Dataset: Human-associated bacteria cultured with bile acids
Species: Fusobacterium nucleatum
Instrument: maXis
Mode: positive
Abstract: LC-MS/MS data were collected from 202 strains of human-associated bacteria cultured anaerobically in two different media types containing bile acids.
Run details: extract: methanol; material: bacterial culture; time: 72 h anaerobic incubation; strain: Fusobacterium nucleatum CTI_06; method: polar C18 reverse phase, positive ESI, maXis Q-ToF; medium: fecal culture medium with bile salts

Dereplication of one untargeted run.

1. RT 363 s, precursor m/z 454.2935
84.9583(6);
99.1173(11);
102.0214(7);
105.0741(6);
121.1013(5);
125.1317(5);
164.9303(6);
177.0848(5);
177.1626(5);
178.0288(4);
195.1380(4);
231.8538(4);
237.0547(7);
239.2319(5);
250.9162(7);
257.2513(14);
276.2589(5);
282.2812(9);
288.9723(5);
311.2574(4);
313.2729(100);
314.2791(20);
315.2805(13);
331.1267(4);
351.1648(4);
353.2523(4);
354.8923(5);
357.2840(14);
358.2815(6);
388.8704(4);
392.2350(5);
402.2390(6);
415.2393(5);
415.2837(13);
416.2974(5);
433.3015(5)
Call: Peaks explained: 415.2837 C19H44O7P+, 402.2390 C20H37NO5P+, 313.2729 C19H37O3+, 99.1173 C7H15+. [M+H]+ of LPE 16:0, C21H44NO7P (rule-based lipid annotation).

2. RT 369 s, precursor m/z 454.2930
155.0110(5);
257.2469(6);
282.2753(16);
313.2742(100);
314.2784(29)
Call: Lipid: LPE 16:0 (C21H44NO7P, [M+H]+).

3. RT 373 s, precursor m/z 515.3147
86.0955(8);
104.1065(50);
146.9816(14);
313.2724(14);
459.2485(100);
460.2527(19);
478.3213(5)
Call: No annotation.

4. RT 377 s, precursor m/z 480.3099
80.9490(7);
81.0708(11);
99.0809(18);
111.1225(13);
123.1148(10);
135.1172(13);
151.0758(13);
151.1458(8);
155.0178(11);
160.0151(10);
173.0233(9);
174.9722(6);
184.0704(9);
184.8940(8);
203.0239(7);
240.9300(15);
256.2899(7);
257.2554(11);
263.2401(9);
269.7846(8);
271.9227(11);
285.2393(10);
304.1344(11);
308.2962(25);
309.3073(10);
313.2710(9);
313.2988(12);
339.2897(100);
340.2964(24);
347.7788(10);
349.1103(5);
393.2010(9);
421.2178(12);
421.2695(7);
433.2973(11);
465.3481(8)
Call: Fragments: 339.2897 C21H39O3+, 308.2962 C20H38NO+, 99.0809 C6H11O+. The ion is C23H47NO7P+.

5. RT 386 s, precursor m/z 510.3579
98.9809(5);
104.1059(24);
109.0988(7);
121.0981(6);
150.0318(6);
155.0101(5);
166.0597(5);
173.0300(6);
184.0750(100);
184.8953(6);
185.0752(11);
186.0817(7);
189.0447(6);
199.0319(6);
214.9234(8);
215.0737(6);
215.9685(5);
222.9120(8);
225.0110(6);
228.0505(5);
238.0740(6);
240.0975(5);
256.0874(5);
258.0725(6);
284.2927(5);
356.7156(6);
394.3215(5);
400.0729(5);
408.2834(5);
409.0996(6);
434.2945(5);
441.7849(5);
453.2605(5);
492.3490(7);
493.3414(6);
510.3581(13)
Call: Level 3: LPC 17:0 | C25H52NO7P | [M+H]+.

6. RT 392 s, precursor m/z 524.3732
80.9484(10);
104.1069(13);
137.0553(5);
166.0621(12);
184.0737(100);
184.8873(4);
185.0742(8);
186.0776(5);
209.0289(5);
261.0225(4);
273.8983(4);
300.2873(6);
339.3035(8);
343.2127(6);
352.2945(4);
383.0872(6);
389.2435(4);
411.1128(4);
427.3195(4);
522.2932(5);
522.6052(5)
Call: Lipid: LPC 18:0 (C26H54NO7P, [M+H]+).

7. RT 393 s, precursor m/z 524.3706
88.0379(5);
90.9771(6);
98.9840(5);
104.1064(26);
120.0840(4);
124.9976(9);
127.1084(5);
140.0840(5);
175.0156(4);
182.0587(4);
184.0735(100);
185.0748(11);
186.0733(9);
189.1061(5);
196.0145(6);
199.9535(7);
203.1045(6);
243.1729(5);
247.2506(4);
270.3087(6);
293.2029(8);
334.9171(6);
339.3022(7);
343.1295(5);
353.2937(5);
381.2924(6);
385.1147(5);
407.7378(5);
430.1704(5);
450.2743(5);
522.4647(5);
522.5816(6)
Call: lysophosphatidylcholine; LPC 18:0; C26H54NO7P; [M+H]+.

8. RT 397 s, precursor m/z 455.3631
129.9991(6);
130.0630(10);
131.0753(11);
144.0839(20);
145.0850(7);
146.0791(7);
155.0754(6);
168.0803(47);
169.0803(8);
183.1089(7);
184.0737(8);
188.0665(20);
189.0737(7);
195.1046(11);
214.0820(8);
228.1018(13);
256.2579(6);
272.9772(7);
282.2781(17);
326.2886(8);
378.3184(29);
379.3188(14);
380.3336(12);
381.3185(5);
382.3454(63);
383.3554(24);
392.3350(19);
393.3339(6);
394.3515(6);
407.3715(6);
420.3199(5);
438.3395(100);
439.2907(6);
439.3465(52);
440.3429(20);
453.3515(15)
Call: Ion C29H47N2O2+, likely [M+H]+ of C29H46N2O2; structure open.
Possible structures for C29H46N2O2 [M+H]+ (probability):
0.20 CCCCCCCCCCCCCCCCCC1NC(C(=O)O)Cc2c1[nH]c1ccccc21 (in silico)
0.80 something else
